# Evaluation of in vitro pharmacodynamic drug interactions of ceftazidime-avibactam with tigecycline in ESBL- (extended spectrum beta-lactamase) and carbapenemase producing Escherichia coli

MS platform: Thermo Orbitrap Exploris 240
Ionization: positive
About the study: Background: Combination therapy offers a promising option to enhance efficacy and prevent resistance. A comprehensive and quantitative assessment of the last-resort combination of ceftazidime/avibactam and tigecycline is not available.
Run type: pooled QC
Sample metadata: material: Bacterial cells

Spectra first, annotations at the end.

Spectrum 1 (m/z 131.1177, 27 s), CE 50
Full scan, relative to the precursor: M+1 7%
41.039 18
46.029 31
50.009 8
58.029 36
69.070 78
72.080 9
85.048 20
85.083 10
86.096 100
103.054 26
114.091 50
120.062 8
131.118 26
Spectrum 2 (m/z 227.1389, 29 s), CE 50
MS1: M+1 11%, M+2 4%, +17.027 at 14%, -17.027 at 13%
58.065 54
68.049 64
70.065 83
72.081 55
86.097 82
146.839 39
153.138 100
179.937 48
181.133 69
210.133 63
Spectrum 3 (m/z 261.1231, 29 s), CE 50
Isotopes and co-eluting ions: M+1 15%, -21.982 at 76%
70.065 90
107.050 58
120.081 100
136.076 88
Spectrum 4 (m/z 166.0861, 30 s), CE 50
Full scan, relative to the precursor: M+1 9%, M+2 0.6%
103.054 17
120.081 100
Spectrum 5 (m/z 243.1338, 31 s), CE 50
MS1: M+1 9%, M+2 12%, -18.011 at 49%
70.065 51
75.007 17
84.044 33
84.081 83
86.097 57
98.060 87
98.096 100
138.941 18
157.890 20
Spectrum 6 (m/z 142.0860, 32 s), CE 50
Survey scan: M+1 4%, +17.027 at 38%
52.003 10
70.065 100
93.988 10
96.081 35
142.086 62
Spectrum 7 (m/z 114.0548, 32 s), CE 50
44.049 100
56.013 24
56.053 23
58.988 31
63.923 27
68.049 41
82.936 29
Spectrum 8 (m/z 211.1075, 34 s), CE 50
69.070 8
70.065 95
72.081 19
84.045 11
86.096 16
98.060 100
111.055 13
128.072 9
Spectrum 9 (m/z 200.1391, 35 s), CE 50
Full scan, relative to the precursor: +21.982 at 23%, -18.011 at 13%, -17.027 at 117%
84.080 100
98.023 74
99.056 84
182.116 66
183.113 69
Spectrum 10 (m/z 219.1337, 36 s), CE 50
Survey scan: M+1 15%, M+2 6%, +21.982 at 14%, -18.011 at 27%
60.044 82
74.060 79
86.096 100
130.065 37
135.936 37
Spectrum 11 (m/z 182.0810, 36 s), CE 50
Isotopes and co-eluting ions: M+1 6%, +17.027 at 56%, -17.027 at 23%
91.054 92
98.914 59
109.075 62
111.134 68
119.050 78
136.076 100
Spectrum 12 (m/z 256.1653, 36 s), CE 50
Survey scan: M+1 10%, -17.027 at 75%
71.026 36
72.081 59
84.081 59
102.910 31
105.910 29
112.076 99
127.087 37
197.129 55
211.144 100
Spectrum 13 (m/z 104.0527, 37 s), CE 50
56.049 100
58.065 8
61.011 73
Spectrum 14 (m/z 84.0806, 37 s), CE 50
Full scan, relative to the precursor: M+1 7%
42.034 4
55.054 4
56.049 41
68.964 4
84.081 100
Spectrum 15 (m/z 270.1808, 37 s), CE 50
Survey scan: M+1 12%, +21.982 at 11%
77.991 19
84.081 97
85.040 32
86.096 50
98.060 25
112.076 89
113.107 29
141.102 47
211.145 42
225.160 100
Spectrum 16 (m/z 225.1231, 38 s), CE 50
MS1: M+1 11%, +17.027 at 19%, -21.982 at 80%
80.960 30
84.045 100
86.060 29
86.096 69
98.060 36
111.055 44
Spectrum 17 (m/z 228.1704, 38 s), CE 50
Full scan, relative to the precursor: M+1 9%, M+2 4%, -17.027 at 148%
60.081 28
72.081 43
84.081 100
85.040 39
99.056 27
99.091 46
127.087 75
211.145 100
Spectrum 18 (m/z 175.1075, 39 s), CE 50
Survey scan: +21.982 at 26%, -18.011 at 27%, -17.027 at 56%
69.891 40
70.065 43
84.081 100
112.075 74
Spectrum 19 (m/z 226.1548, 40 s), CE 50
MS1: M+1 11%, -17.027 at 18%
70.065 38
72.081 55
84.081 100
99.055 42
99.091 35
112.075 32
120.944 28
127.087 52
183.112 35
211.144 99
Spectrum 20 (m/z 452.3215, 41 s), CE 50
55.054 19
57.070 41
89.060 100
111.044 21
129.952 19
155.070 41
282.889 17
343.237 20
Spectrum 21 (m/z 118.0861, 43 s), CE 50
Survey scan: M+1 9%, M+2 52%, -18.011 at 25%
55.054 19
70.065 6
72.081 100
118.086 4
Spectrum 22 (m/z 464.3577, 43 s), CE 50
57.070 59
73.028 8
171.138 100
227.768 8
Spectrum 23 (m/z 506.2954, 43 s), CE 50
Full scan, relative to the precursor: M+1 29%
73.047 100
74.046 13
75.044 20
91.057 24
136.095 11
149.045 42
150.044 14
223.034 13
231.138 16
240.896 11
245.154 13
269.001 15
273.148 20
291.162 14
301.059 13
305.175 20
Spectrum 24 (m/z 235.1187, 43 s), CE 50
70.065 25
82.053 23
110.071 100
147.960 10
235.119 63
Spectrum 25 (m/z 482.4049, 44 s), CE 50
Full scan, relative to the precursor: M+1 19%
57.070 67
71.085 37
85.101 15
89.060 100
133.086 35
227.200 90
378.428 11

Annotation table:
1 (131.1177): Likely formula C6H14N2O ([M+H]+, ion C6H15N2O+). Likely class: Carboxylic acids and derivatives.
Peak assignments: 41.039 C3H5+ loss of C3H10N2O; 46.029 CH4NO+ loss of C5H11N; 58.029 C2H4NO+ loss of C4H11N; 69.070 C5H9+ loss of CH6N2O; 72.080 C4H10N+ loss of C2H5NO; 86.096 C5H12N+ loss of CH3NO; 114.091 C6H12NO+ loss of NH3; 131.118 C6H15N2O+ precursor
Chance of each structure for C6H14N2O [M+H]+: N-(5-aminopentyl)formamide, NCCCCCNC=O, p=0.45; not listed, p=0.55
2 (227.1389): Likely formula C11H18N2O3 ([M+H]+, ion C11H19N2O3+). Likely class: Carboxylic acids and derivatives. Estimated probability 0.94.
Peak assignments: 58.065 C3H8N+ loss of C8H11NO3; 68.049 C4H6N+ loss of C7H13NO3; 70.065 C4H8N+ loss of C7H11NO3; 72.081 C4H10N+ loss of C7H9NO3; 86.097 C5H12N+ loss of C6H7NO3; 153.138 C9H17N2+ loss of C2H2O3; 181.133 C10H17N2O+ loss of CH2O2
Chance of each structure for C11H18N2O3 [M+H]+: cyclo(L-Leu-L-4-Hyp), CC(C)CC1NC(=O)C2CC(O)CN2C1=O, p=0.12; CC(C)CC1NC(=O)C2C(O)CCN2C1=O, p=0.10; CCC(C)C1NC(=O)C2C(O)CCN2C1=O, p=0.07; CCC(C)C1NC(=O)C2CCC(O)N2C1=O, p=0.04; Staphyloamide A, CCC(C)C1NC(=O)C2(O)CCCN2C1=O, p=0.04; not listed, p=0.63
3 (261.1231): cyclo(tyrosyl-prolyl), O=C1NC(Cc2ccc(O)cc2)C(=O)N2CCCC12 or a close isomer (C14H16N2O3, [M+H]+). Likely class: Carboxylic acids and derivatives. Estimated probability 0.95.
Peak assignments: 70.065 C4H8N+ loss of C10H9NO3; 107.050 C7H7O+ loss of C7H10N2O2; 120.081 C8H10N+ loss of C6H7NO3; 136.076 C8H10NO+ loss of C6H7NO2
Chance of each structure for C14H16N2O3 [M+H]+: cyclo(tyrosyl-prolyl), O=C1NC(Cc2ccc(O)cc2)C(=O)N2CCCC12, p=0.48; not listed, p=0.52
4 (166.0861): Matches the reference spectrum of Phenylalanine. Formula C9H11NO2, ion [M+H]+, structure NC(Cc1ccccc1)C(=O)O. Class: Carboxylic acids and derivatives.
Peak assignments: 103.054 C8H7+ loss of CH5NO2; 120.081 C8H10N+ loss of CH2O2
5 (243.1338): Composition C11H19N2O4+; not identified further. Estimated probability 0.99.
Peak assignments: 70.065 C4H8N+ loss of C7H11NO4; 75.007 C2H3O3+ loss of C9H16N2O; 84.044 C4H6NO+ loss of C7H13NO3; 84.081 C5H10N+ loss of C6H9NO4; 86.097 C5H12N+ loss of C6H7NO4; 98.060 C5H8NO+ loss of C6H11NO3; 98.096 C6H12N+ loss of C5H7NO4
6 (142.0860): Composition C7H12NO2+; not identified further. Estimated probability 0.99.
Peak assignments: 70.065 C4H8N+ loss of C3H4O2; 96.081 C6H10N+ loss of CH2O2; 142.086 C7H12NO2+ precursor
7 (114.0548): Composition C5H8NO2+; not identified further.
Peak assignments: 44.049 C2H6N+ loss of C3H2O2; 56.013 C2H2NO+ loss of C3H6O; 68.049 C4H6N+ loss of CH2O2
8 (211.1075): Composition C10H15N2O3+; not identified further.
Peak assignments: 69.070 C5H9+ loss of C5H6N2O3; 70.065 C4H8N+ loss of C6H7NO3; 72.081 C4H10N+ loss of C6H5NO3; 84.045 C4H6NO+ loss of C6H9NO2; 86.096 C5H12N+ loss of C5H3NO3; 98.060 C5H8NO+ loss of C5H7NO2; 111.055 C5H7N2O+ loss of C5H8O2
Chance of each structure for C10H14N2O3 [M+H]+: Cyclic-Pro-hyp, O=C1C2CC(O)CN2C(=O)C2CCCN12, p=0.10; not listed, p=0.90
9 (200.1391): Likely formula C9H17N3O2 ([M+H]+, ion C9H18N3O2+).
Peak assignments: 84.080 C5H10N+ loss of C4H8N2O2; 98.023 C4H4NO2+ loss of C5H14N2; 99.056 C4H7N2O+ loss of C5H11NO; 183.113 C9H15N2O2+ loss of NH3
10 (219.1337): Likely formula C9H18N2O4 ([M+H]+, ion C9H19N2O4+). Likely class: Carboxylic acids and derivatives. Estimated probability 0.91.
Peak assignments: 60.044 C2H6NO+ loss of C7H13NO3; 74.060 C3H8NO+ loss of C6H11NO3; 86.096 C5H12N+ loss of C4H7NO4; 130.065 C9H8N+ loss of H11NO4
Chance of each structure for C9H18N2O4 [M+H]+: Serylleucine, CC(C)CC(NC(=O)C(N)CO)C(=O)O, p=0.30; Leu-Ser, CC(C)CC(N)C(=O)NC(CO)C(=O)O, p=0.03; not listed, p=0.67
11 (182.0810): Likely formula C9H11NO3 ([M+H]+, ion C9H12NO3+). Estimated probability 0.95.
Peak assignments: 91.054 C7H7+ loss of C2H5NO3; 119.050 C8H7O+ loss of CH5NO2; 136.076 C8H10NO+ loss of CH2O2
Chance of each structure for C9H11NO3 [M+H]+: 3-Hydroxyphenylalanine, NC(Cc1cccc(O)c1)C(=O)O, p=0.37; not listed, p=0.63
12 (256.1653): Composition C12H22N3O3+; not identified further. Likely class: Carboxylic acids and derivatives.
Peak assignments: 72.081 C4H10N+ loss of C8H12N2O3; 84.081 C5H10N+ loss of C7H12N2O3; 112.076 C6H10NO+ loss of C6H12N2O2; 127.087 C6H11N2O+ loss of C6H11NO2; 211.144 C11H19N2O2+ loss of CH3NO
13 (104.0527): Likely formula C4H9NS ([M+H]+, ion C4H10NS+).
Peak assignments: 56.049 C3H6N+ loss of CH4S; 58.065 C3H8N+ loss of CH2S; 61.011 C2H5S+ loss of C2H5N
Chance of each structure for C4H9NS [M+H]+: CSCCC=N (in silico), p=0.17; 1-(methylsulfanylmethyl)aziridine, CSCN1CC1, p=0.10; N-(methylsulfanylmethyl)ethenamine, C=CNCSC, p=0.05; not listed, p=0.68
14 (84.0806): Composition C5H10N+; not identified further. Estimated probability 1.00.
Peak assignments: 42.034 C2H4N+ loss of C3H6; 55.054 C4H7+ loss of CH3N; 56.049 C3H6N+ loss of C2H4; 84.081 C5H10N+ precursor
15 (270.1808): Composition C13H24N3O3+; not identified further. Likely class: Carboxylic acids and derivatives. Estimated probability 0.94.
Peak assignments: 84.081 C5H10N+ loss of C8H14N2O3; 85.040 C3H5N2O+ loss of C10H19NO2; 86.096 C5H12N+ loss of C8H12N2O3; 98.060 C5H8NO+ loss of C8H16N2O2; 112.076 C6H10NO+ loss of C7H14N2O2; 113.107 C6H13N2+ loss of C7H11NO3; 141.102 C7H13N2O+ loss of C6H11NO2; 211.145 C11H19N2O2+ loss of C2H5NO; 225.160 C12H21N2O2+ loss of CH3NO
16 (225.1231): Composition C11H17N2O3+; not identified further.
Peak assignments: 84.045 C4H6NO+ loss of C7H11NO2; 86.060 C4H8NO+ loss of C7H9NO2; 86.096 C5H12N+ loss of C6H5NO3; 98.060 C5H8NO+ loss of C6H9NO2; 111.055 C5H7N2O+ loss of C6H10O2
17 (228.1704): Composition C11H22N3O2+; not identified further. Likely class: Carboxylic acids and derivatives. Estimated probability 0.97.
Peak assignments: 60.081 C3H10N+ loss of C8H12N2O2; 72.081 C4H10N+ loss of C7H12N2O2; 84.081 C5H10N+ loss of C6H12N2O2; 85.040 C3H5N2O+ loss of C8H17NO; 99.056 C4H7N2O+ loss of C7H15NO; 99.091 C5H11N2+ loss of C6H11NO2; 127.087 C6H11N2O+ loss of C5H11NO; 211.145 C11H19N2O2+ loss of NH3
Chance of each structure for C11H21N3O2 [M+H]+: 3-(4-aminobutyl)-6-propan-2-ylpiperazine-2,5-dione, CC(C)C1NC(=O)C(CCCCN)NC1=O (in silico), p=0.10; not listed, p=0.90
18 (175.1075): Likely formula C7H14N2O3 ([M+H]+, ion C7H15N2O3+). Likely class: Carboxylic acids and derivatives. Estimated probability 0.91.
Peak assignments: 70.065 C4H8N+ loss of C3H7NO3; 84.081 C5H10N+ loss of C2H5NO3; 112.075 C6H10NO+ loss of CH5NO2
Chance of each structure for C7H14N2O3 [M+H]+: N-epsilon-Formyl-L-lysine, NC(CCCCNC=O)C(=O)O, p=0.42; not listed, p=0.58
19 (226.1548): Composition C11H20N3O2+; not identified further.
Peak assignments: 70.065 C4H8N+ loss of C7H12N2O2; 72.081 C4H10N+ loss of C7H10N2O2; 84.081 C5H10N+ loss of C6H10N2O2; 99.055 C4H7N2O+ loss of C7H13NO; 99.091 C5H11N2+ loss of C6H9NO2; 112.075 C6H10NO+ loss of C5H10N2O; 127.087 C6H11N2O+ loss of C5H9NO
20 (452.3215): Bis[2-(2-butoxyethoxy)ethyl] hexandioate, CCCCOCCOCCOC(=O)CCCCC(=O)OCCOCCOCCCC or a close isomer (C22H42O8, [M+NH4]+).
Peak assignments: 55.054 C4H7+; 57.070 C4H9+; 89.060 C4H9O2+; 111.044 C6H7O2+; 155.070 C8H11O3+
Chance of each structure for C22H42O8 [M+NH4]+: Bis[2-(2-butoxyethoxy)ethyl] hexandioate, CCCCOCCOCCOC(=O)CCCCC(=O)OCCOCCOCCCC, p=0.39; not listed, p=0.61
21 (118.0861): Composition C5H12NO2+; not identified further. Likely class: Carboxylic acids and derivatives. Estimated probability 1.00.
Peak assignments: 55.054 C4H7+ loss of CH5NO2; 70.065 C4H8N+ loss of CH4O2; 72.081 C4H10N+ loss of CH2O2; 118.086 C5H12NO2+ precursor
22 (464.3577): Tetraethylene glycol di(2-ethylhexanoate), CCCCC(CC)C(=O)OCCOCCOCCOCCOC(=O)C(CC)CCCC; C24H46O7, [M+NH4]+. No standard was run. Likely class: Fatty Acyls.
Peak assignments: 57.070 C4H9+; 73.028 C3H5O2+; 171.138 C10H19O2+
Chance of each structure for C24H46O7 [M+NH4]+: Tetraethylene glycol di(2-ethylhexanoate), CCCCC(CC)C(=O)OCCOCCOCCOCCOC(=O)C(CC)CCCC, p=0.91; not listed, p=0.09
23 (506.2954): Unassigned.
24 (235.1187): Cyclo(his-pro), O=C1C(Cc2cnc[nH]2)N=C(O)C2CCCN12 or a close isomer (C11H14N4O2, [M+H]+). Likely class: Carboxylic acids and derivatives. Estimated probability 0.93.
Peak assignments: 70.065 C4H8N+ loss of C7H7N3O2; 110.071 C5H8N3+ loss of C6H7NO2; 235.119 C11H15N4O2+ precursor
Chance of each structure for C11H14N4O2 [M+H]+: Cyclo(his-pro), O=C1C(Cc2cnc[nH]2)N=C(O)C2CCCN12, p=0.47; not listed, p=0.53
25 (482.4049): Likely formula C25H52O7 ([M+NH4]+, ion C25H56NO7+). Likely class: Organooxygen compounds. Estimated probability 0.91.
Peak assignments: 57.070 C4H9+; 71.085 C5H11+; 85.101 C6H13+; 227.200 C14H27O2+
Chance of each structure for C25H52O7 [M+NH4]+: CCCCCCCCCCCCCOCCOCCOCCOCCOCCOCCO, p=0.48; CC(C)CCCCCCCCCCOCCOCCOCCOCCOCCOCCO, p=0.07; not listed, p=0.45
